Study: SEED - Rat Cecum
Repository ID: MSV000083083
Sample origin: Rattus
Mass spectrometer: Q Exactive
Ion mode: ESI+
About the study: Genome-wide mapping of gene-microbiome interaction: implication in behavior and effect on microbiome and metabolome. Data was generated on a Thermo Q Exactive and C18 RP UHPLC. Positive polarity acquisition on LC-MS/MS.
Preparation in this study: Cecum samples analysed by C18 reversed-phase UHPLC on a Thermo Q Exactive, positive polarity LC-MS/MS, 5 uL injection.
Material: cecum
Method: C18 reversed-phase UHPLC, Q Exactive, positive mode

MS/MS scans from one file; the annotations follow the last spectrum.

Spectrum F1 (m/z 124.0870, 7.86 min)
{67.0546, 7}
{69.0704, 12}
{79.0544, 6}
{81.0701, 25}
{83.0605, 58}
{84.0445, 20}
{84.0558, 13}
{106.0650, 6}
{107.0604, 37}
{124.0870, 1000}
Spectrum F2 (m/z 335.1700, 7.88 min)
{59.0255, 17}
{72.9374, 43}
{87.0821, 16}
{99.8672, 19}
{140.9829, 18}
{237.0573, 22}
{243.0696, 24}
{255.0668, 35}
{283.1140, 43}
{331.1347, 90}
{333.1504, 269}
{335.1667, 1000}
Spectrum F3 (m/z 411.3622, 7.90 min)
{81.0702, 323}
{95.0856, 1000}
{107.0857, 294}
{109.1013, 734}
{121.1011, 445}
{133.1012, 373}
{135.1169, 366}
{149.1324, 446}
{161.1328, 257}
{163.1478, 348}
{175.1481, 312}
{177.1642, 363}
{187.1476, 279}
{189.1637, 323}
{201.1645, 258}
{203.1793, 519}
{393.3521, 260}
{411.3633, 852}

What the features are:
F1 (124.0870): Ion formula C6H10N3+; adduct and structure open. Class: Diazines.
Peaks: 124.0870 C6H10N3+ precursor; 107.0604 C6H7N2+ (NH3 lost); 84.0558 C3H6N3+ (C3H4 lost); 83.0605 C4H7N2+ (C2H3N lost); 69.0704 C5H9+ (CHN3 lost); 67.0546 C5H7+ (CH3N3 lost)
F2 (335.1700): Unassigned.
F3 (411.3622): Ion formula C29H47O+; adduct and structure open.
Peaks: 411.3633 C29H47O+ precursor; 393.3521 C29H45+ (H2O lost); 203.1793 C15H23+; 201.1645 C15H21+; 189.1637 C14H21+; 187.1476 C14H19+; 177.1642 C13H21+; 175.1481 C13H19+; 163.1478 C12H19+; 161.1328 C12H17+; 149.1324 C11H17+; 135.1169 C10H15+; 133.1012 C10H13+; 121.1011 C9H13+; 109.1013 C8H13+; 107.0857 C8H11+; 95.0856 C7H11+; 81.0702 C6H9+
